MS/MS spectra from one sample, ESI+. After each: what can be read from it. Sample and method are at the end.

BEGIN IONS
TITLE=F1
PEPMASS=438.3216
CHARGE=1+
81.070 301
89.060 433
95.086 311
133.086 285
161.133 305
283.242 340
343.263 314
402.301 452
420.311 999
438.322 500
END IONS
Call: Composition C25H44NO5+; not identified further. tR 10.7 min.
Peaks:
438.322 = C25H44NO5+ (precursor)
420.311 = C25H42NO4+ (loss of H2O)
402.301 = C25H40NO3+ (loss of 2 H2O)
343.263 = C23H35O2+ (loss of C2H9NO3)
161.133 = C12H17+
95.086 = C7H11+
81.070 = C6H9+

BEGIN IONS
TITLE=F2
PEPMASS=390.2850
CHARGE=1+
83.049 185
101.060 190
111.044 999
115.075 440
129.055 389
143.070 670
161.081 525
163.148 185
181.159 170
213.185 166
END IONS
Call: C20H40NO6+; most likely C20H36O6 as [M+NH4]+. No structure assigned. Likely class: Fatty Acyls. tR 10.7 min.
Peaks:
213.185 = C13H25O2+
181.159 = C12H21O+
163.148 = C12H19+
161.081 = C7H13O4+
143.070 = C7H11O3+
129.055 = C6H9O3+
115.075 = C6H11O2+
111.044 = C6H7O2+
101.060 = C5H9O2+
83.049 = C5H7O+

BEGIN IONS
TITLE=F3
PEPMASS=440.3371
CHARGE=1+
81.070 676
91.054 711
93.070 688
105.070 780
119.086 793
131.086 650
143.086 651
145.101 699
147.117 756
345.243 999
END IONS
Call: C25H46NO5+; most likely C25H42O5 as [M+NH4]+. No structure assigned. tR 10.4 min.
Peaks:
345.243 = C22H33O3+ (loss of C3H13NO2)
147.117 = C11H15+
145.101 = C11H13+
143.086 = C11H11+
131.086 = C10H11+
119.086 = C9H11+
105.070 = C8H9+
93.070 = C7H9+
91.054 = C7H7+
81.070 = C6H9+

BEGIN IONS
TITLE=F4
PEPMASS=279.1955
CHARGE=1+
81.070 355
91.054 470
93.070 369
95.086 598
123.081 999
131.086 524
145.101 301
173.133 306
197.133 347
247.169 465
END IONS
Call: Composition C17H27O3+; not identified further. tR 10.4 min.
Peaks:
247.169 = C16H23O2+ (loss of CH4O)
197.133 = C15H17+ (loss of C2H10O3)
173.133 = C13H17+
145.101 = C11H13+
131.086 = C10H11+
123.081 = C8H11O+
95.086 = C7H11+
93.070 = C7H9+
91.054 = C7H7+
81.070 = C6H9+

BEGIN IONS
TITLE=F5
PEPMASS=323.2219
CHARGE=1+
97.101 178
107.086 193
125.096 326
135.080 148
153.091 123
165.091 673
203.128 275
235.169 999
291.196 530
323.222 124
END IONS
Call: Composition C19H31O4+; not identified further. tR 10.8 min.
Peaks:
323.222 = C19H31O4+ (precursor)
291.196 = C18H27O3+ (loss of CH4O)
235.169 = C15H23O2+ (loss of C4H8O2)
203.128 = C10H19O4+
165.091 = C10H13O2+
153.091 = C9H13O2+
135.080 = C9H11O+
125.096 = C8H13O+
107.086 = C8H11+
97.101 = C7H13+

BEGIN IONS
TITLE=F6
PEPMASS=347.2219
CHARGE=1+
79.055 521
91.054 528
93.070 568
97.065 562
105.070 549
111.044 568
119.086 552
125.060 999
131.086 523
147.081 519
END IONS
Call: C21H31O4+; most likely C21H30O4 as [M+H]+. No structure assigned. tR 10.4 min.
Peaks:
147.081 = C10H11O+
131.086 = C10H11+
125.060 = C7H9O2+
119.086 = C9H11+
111.044 = C6H7O2+
105.070 = C8H9+
97.065 = C6H9O+
93.070 = C7H9+
91.054 = C7H7+
79.055 = C6H7+

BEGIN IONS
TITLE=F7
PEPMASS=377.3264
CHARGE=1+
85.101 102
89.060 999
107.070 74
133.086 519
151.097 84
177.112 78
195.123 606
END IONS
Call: C21H45O5+; most likely C21H44O5 as [M+H]+. No structure assigned. Likely class: Organooxygen compounds. tR 10.9 min.
Peaks:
195.123 = C8H19O5+
151.097 = C6H15O4+
107.070 = C4H11O3+
85.101 = C6H13+
Chance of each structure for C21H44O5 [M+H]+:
2-[2-[2-(2-tridecoxyethoxy)ethoxy]ethoxy]ethanol, CCCCCCCCCCCCCOCCOCCOCCOCCO 0.43
2-[2-[2-[2-(11-methyldodecoxy)ethoxy]ethoxy]ethoxy]ethanol, CC(C)CCCCCCCCCCOCCOCCOCCOCCO 0.05
none of these 0.52

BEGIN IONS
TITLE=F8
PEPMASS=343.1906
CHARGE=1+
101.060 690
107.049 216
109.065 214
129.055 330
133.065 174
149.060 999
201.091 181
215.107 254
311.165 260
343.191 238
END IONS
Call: Composition C21H27O4+; not identified further. tR 10.5 min.
Peaks:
343.191 = C21H27O4+ (precursor)
311.165 = C20H23O3+ (loss of CH4O)
215.107 = C14H15O2+
201.091 = C13H13O2+
149.060 = C9H9O2+
133.065 = C9H9O+
129.055 = C6H9O3+
109.065 = C7H9O+
107.049 = C7H7O+
101.060 = C5H9O2+

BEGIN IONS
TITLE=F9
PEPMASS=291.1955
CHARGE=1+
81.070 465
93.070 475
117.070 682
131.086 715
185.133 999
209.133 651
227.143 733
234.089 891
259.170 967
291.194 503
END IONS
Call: Composition C18H27O3+; not identified further. Possibly formed in the source. tR 10.4 min.
Peaks:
291.194 = C18H27O3+ (precursor)
259.170 = C17H23O2+ (loss of CH4O)
227.143 = C16H19O+ (loss of C2H8O2)
209.133 = C16H17+ (loss of C2H10O3)
185.133 = C14H17+
131.086 = C10H11+
117.070 = C9H9+
93.070 = C7H9+
81.070 = C6H9+

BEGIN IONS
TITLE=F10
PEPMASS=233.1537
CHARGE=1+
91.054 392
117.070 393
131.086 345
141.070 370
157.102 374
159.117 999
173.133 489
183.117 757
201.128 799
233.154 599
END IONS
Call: Composition C15H21O2+; not identified further. tR 10.6 min.
Peaks:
233.154 = C15H21O2+ (precursor)
201.128 = C14H17O+ (loss of CH4O)
183.117 = C14H15+ (loss of CH6O2)
173.133 = C13H17+ (loss of C2H4O2)
159.117 = C12H15+ (loss of C3H6O2)
157.102 = C12H13+ (loss of C3H8O2)
131.086 = C10H11+
117.070 = C9H9+
91.054 = C7H7+

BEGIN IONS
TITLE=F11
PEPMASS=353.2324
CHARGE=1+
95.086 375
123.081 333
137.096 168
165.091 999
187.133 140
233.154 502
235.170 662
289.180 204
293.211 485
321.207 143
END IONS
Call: Composition C20H33O5+; not identified further. tR 10.5 min.
Peaks:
321.207 = C19H29O4+ (loss of CH4O)
293.211 = C18H29O3+ (loss of C2H4O2)
289.180 = C18H25O3+ (loss of C2H8O2)
235.170 = C15H23O2+
233.154 = C15H21O2+
187.133 = C10H19O3+
165.091 = C10H13O2+
137.096 = C9H13O+
123.081 = C8H11O+
95.086 = C7H11+

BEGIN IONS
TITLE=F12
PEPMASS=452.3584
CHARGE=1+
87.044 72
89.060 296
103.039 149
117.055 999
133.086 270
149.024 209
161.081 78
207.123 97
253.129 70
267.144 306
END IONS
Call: C23H50NO7+; most likely C23H46O7 as [M+NH4]+. No structure assigned. Likely class: Carboxylic acids and derivatives. tR 10.8 min.
Peaks:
267.144 = C11H23O7+
253.129 = C10H21O7+
207.123 = C9H19O5+
161.081 = C7H13O4+
133.086 = C6H13O3+
117.055 = C5H9O3+
103.039 = C4H7O3+
89.060 = C4H9O2+
87.044 = C4H7O2+
Chance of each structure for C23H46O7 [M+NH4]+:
CCCCCCCCCCCCOCCOCCOCCOCCOCC(=O)OC 0.18
none of these 0.82

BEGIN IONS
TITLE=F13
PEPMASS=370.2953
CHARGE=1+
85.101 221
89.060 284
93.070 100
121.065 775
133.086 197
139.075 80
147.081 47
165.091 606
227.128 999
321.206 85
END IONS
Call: C21H40NO4+; most likely C21H36O4 as [M+NH4]+. No structure assigned. Likely class: Phenol ethers. tR 10.6 min.
Peaks:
227.128 = C12H19O4+
165.091 = C10H13O2+
147.081 = C10H11O+
139.075 = C8H11O2+
121.065 = C8H9O+
93.070 = C7H9+
85.101 = C6H13+
Chance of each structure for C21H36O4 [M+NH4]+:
CCCCCCC(C)(C)c1ccc(OCCOCCOCCO)cc1 0.29
none of these 0.71

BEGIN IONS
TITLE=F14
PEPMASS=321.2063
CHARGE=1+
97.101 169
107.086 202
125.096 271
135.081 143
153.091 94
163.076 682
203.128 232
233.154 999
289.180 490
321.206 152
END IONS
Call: C19H29O4+; most likely C19H28O4 as [M+H]+. No structure assigned. tR 10.7 min.
Peaks:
321.206 = C19H29O4+ (precursor)
289.180 = C18H25O3+ (loss of CH4O)
233.154 = C15H21O2+ (loss of C4H8O2)
203.128 = C10H19O4+
163.076 = C10H11O2+
153.091 = C9H13O2+
135.081 = C9H11O+
125.096 = C8H13O+
107.086 = C8H11+
97.101 = C7H13+

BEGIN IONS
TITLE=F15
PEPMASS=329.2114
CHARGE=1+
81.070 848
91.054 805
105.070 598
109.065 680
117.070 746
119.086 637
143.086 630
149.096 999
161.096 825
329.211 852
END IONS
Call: Composition C21H29O3+; not identified further. tR 10.4 min.
Peaks:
329.211 = C21H29O3+ (precursor)
161.096 = C11H13O+
149.096 = C10H13O+
143.086 = C11H11+
119.086 = C9H11+
117.070 = C9H9+
109.065 = C7H9O+
105.070 = C8H9+
91.054 = C7H7+
81.070 = C6H9+

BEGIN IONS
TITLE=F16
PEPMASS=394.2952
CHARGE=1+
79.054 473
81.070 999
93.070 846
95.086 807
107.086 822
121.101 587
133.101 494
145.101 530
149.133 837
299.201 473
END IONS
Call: Composition C23H40NO4+; not identified further. tR 10.4 min.
Peaks:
299.201 = C20H27O2+ (loss of C3H13NO2)
149.133 = C11H17+
145.101 = C11H13+
133.101 = C10H13+
121.101 = C9H13+
107.086 = C8H11+
95.086 = C7H11+
93.070 = C7H9+
81.070 = C6H9+
79.054 = C6H7+

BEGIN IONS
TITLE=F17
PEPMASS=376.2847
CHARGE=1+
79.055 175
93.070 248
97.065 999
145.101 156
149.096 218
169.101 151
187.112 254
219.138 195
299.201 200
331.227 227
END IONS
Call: Composition C23H38NO3+; not identified further. tR 10.7 min.
Peaks:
331.227 = C21H31O3+ (loss of C2H7N)
299.201 = C20H27O2+ (loss of C3H11NO)
219.138 = C14H19O2+
187.112 = C13H15O+
169.101 = C13H13+
149.096 = C10H13O+
145.101 = C11H13+
97.065 = C6H9O+
93.070 = C7H9+
79.055 = C6H7+

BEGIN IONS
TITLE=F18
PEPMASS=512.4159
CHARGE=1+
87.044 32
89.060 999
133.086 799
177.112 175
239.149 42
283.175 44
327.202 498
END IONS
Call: C26H58NO8+; most likely C26H54O8 as [M+NH4]+. No structure assigned. Likely class: Organooxygen compounds. tR 10.5 min.
Peaks:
327.202 = C14H31O8+
283.175 = C12H27O7+
239.149 = C10H23O6+
177.112 = C8H17O4+
133.086 = C6H13O3+
89.060 = C4H9O2+
Chance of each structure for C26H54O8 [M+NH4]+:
Dodecylheptaglycol, CCCCCCCCCCCCOCCOCCOCCOCCOCCOCCOCCO 0.30
CCCCCCCCCCC(C)OCCOCCOCCOCCOCCOCCOCCO (in silico) 0.05
none of these 0.65

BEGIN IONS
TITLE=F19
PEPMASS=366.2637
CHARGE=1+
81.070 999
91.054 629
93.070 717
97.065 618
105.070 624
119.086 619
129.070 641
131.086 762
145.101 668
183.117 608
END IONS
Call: Composition C21H36NO4+; not identified further. tR 10.3 min.
Peaks:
183.117 = C14H15+
145.101 = C11H13+
131.086 = C10H11+
129.070 = C10H9+
119.086 = C9H11+
105.070 = C8H9+
97.065 = C6H9O+
93.070 = C7H9+
91.054 = C7H7+
81.070 = C6H9+

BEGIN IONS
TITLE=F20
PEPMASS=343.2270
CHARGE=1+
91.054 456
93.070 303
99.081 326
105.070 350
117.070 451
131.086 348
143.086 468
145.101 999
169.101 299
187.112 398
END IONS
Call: Composition C22H31O3+; not identified further. tR 10.8 min.
Peaks:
187.112 = C13H15O+
169.101 = C13H13+
145.101 = C11H13+
143.086 = C11H11+
131.086 = C10H11+
117.070 = C9H9+
105.070 = C8H9+
99.081 = C6H11O+
93.070 = C7H9+
91.054 = C7H7+

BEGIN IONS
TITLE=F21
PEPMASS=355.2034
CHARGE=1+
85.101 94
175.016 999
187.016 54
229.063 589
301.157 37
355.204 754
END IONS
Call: C19H32O4P+; most likely C19H31O4P as [M+H]+. No structure assigned. Likely class: Organic phosphoric acids and derivatives. tR 10.7 min.
Peaks:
355.204 = C19H32O4P+ (precursor)
229.063 = C10H14O4P+
187.016 = C7H8O4P+
175.016 = C6H8O4P+
85.101 = C6H13+

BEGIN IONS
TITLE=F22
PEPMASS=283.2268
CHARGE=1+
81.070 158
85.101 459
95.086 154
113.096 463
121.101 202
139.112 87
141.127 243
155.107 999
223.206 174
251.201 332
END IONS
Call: Composition C17H31O3+; not identified further. tR 10.7 min.
Peaks:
251.201 = C16H27O2+ (loss of CH4O)
223.206 = C15H27O+ (loss of C2H4O2)
155.107 = C9H15O2+
141.127 = C9H17O+
139.112 = C9H15O+
121.101 = C9H13+
113.096 = C7H13O+
95.086 = C7H11+
85.101 = C6H13+
81.070 = C6H9+

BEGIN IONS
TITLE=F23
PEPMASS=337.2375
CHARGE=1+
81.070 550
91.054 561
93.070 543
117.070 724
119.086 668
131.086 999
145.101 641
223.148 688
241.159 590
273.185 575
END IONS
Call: C20H33O4+; most likely C20H32O4 as [M+H]+. No structure assigned. tR 10.6 min.
Peaks:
273.185 = C18H25O2+ (loss of C2H8O2)
241.159 = C17H21O+ (loss of C3H12O3)
223.148 = C17H19+
145.101 = C11H13+
131.086 = C10H11+
119.086 = C9H11+
117.070 = C9H9+
93.070 = C7H9+
91.054 = C7H7+
81.070 = C6H9+

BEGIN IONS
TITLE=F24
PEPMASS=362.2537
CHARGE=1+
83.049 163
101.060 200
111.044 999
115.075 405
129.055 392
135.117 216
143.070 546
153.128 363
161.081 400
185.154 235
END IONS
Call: Composition C18H36NO6+; not identified further. Likely class: Fatty Acyls. tR 10.3 min.
Peaks:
185.154 = C11H21O2+
161.081 = C7H13O4+
153.128 = C10H17O+
143.070 = C7H11O3+
135.117 = C10H15+
129.055 = C6H9O3+
115.075 = C6H11O2+
111.044 = C6H7O2+
101.060 = C5H9O2+
83.049 = C5H7O+

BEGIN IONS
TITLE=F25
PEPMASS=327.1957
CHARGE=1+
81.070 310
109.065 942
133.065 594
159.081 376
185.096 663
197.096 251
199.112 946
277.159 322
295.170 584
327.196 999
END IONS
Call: Composition C21H27O3+; not identified further. tR 10.8 min.
Peaks:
327.196 = C21H27O3+ (precursor)
295.170 = C20H23O2+ (loss of CH4O)
277.159 = C20H21O+ (loss of CH6O2)
199.112 = C14H15O+
197.096 = C14H13O+
185.096 = C13H13O+
159.081 = C11H11O+
133.065 = C9H9O+
109.065 = C7H9O+
81.070 = C6H9+

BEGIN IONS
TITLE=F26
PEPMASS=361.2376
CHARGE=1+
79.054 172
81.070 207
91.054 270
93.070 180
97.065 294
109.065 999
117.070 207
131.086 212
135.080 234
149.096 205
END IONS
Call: Composition C22H33O4+; not identified further. tR 10.5 min.
Peaks:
149.096 = C10H13O+
135.080 = C9H11O+
131.086 = C10H11+
117.070 = C9H9+
109.065 = C7H9O+
97.065 = C6H9O+
93.070 = C7H9+
91.054 = C7H7+
81.070 = C6H9+
79.054 = C6H7+

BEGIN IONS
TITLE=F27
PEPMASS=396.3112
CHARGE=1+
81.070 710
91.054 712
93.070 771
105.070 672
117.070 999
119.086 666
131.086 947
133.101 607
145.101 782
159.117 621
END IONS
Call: Composition C23H42NO4+; not identified further. tR 10.9 min.
Peaks:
159.117 = C12H15+
145.101 = C11H13+
133.101 = C10H13+
131.086 = C10H11+
119.086 = C9H11+
117.070 = C9H9+
105.070 = C8H9+
93.070 = C7H9+
91.054 = C7H7+
81.070 = C6H9+

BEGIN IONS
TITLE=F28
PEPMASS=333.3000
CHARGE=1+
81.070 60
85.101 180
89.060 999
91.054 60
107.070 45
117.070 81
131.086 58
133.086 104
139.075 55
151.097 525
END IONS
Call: C19H41O4+; most likely C19H40O4 as [M+H]+. No structure assigned. Likely class: Organooxygen compounds. tR 11.0 min.
Peaks:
151.097 = C6H15O4+
107.070 = C4H11O3+
91.054 = C7H7+
85.101 = C6H13+
81.070 = C6H9+
Chance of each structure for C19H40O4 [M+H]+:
2-[2-(2-tridecoxyethoxy)ethoxy]ethanol, CCCCCCCCCCCCCOCCOCCOCCO 0.51
none of these 0.49

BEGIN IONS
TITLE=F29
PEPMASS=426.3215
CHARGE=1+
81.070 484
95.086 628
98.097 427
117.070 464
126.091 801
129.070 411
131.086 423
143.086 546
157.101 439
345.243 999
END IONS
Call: Composition C24H44NO5+; not identified further. tR 10.6 min.
Peaks:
345.243 = C22H33O3+ (loss of C2H11NO2)
157.101 = C12H13+
143.086 = C11H11+
131.086 = C10H11+
129.070 = C10H9+
117.070 = C9H9+
95.086 = C7H11+
81.070 = C6H9+

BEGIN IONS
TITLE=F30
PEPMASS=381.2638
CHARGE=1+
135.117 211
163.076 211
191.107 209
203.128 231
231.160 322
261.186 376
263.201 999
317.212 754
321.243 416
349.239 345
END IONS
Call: Composition C22H37O5+; not identified further. tR 10.9 min.
Peaks:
349.239 = C21H33O4+ (loss of CH4O)
321.243 = C20H33O3+ (loss of C2H4O2)
317.212 = C20H29O3+ (loss of C2H8O2)
263.201 = C17H27O2+
261.186 = C17H25O2+
231.160 = C12H23O4+
203.128 = C10H19O4+
191.107 = C12H15O2+
163.076 = C10H11O2+
135.117 = C10H15+

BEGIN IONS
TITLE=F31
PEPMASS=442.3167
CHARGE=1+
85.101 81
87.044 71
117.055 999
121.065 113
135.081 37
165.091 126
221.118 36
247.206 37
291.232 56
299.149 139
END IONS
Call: C24H44NO6+; most likely C24H40O6 as [M+NH4]+. No structure assigned. Likely class: Phenol ethers. tR 10.9 min.
Peaks:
299.149 = C15H23O6+
291.232 = C19H31O2+
165.091 = C10H13O2+
121.065 = C8H9O+
117.055 = C5H9O3+
87.044 = C4H7O2+
85.101 = C6H13+
Chance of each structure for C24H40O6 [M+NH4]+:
CCCCCCCCCc1ccc(OCCOCCOCCOCC(=O)OC)cc1 0.43
CCCCCCC(C)(C)c1ccc(OCCOCCOCCOCC(=O)OC)cc1 (in silico) 0.04
none of these 0.53

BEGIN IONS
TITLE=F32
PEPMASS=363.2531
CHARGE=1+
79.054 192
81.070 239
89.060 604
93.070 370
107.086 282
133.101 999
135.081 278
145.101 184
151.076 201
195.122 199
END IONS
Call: C22H35O4+; most likely C22H34O4 as [M+H]+. No structure assigned. tR 10.7 min.
Peaks:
151.076 = C9H11O2+
145.101 = C11H13+
135.081 = C9H11O+
133.101 = C10H13+
107.086 = C8H11+
93.070 = C7H9+
81.070 = C6H9+
79.054 = C6H7+

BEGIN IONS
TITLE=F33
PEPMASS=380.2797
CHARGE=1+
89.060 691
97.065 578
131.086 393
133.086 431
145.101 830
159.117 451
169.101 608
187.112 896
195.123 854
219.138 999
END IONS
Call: C22H38NO4+; most likely C22H34O4 as [M+NH4]+. No structure assigned. tR 10.6 min.
Peaks:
219.138 = C14H19O2+
187.112 = C13H15O+
169.101 = C13H13+
159.117 = C12H15+
145.101 = C11H13+
131.086 = C10H11+
97.065 = C6H9O+

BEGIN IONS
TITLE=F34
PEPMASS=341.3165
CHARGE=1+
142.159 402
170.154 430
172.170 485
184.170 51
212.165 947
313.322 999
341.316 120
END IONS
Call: Composition C20H41N2O2+; not identified further. tR 10.4 min.
Peaks:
341.316 = C20H41N2O2+ (precursor)
313.322 = C19H41N2O+ (loss of CO)
212.165 = C12H22NO2+
184.170 = C11H22NO+
172.170 = C10H22NO+
170.154 = C10H20NO+
142.159 = C9H20N+

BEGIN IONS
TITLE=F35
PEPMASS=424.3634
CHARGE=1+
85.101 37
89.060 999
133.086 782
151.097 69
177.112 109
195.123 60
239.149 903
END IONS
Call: Laureth-5, CCCCCCCCCCCCOCCOCCOCCOCCOCCO or a close isomer (C22H46O6, [M+NH4]+). Likely class: Organooxygen compounds. tR 10.5 min.
Peaks:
239.149 = C10H23O6+
195.123 = C8H19O5+
151.097 = C6H15O4+
Chance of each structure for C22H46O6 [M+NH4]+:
Laureth-5, CCCCCCCCCCCCOCCOCCOCCOCCOCCO 0.49
none of these 0.51

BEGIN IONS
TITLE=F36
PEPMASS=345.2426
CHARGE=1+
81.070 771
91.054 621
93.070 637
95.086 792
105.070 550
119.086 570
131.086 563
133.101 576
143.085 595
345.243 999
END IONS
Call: Composition C22H33O3+; not identified further. tR 10.6 min.
Peaks:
345.243 = C22H33O3+ (precursor)
143.085 = C11H11+
133.101 = C10H13+
131.086 = C10H11+
119.086 = C9H11+
105.070 = C8H9+
95.086 = C7H11+
93.070 = C7H9+
91.054 = C7H7+
81.070 = C6H9+

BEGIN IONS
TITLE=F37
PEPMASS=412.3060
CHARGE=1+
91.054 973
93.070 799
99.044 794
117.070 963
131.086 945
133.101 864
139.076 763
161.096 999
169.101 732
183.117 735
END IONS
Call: Composition C23H42NO5+; not identified further. tR 10.4 min.
Peaks:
183.117 = C14H15+
169.101 = C13H13+
161.096 = C11H13O+
139.076 = C8H11O2+
133.101 = C10H13+
131.086 = C10H11+
117.070 = C9H9+
99.044 = C5H7O2+
93.070 = C7H9+
91.054 = C7H7+

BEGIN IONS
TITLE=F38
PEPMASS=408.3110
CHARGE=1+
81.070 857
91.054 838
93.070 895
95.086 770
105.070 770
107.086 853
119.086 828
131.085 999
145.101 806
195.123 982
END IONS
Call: Composition C24H42NO4+; not identified further. tR 10.5 min.
Peaks:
145.101 = C11H13+
131.085 = C10H11+
119.086 = C9H11+
107.086 = C8H11+
105.070 = C8H9+
95.086 = C7H11+
93.070 = C7H9+
91.054 = C7H7+
81.070 = C6H9+

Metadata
Source given for the study: Ocean Environmental Samples
Acquired on: Q Exactive
Sample: method: Q Exactive
Study: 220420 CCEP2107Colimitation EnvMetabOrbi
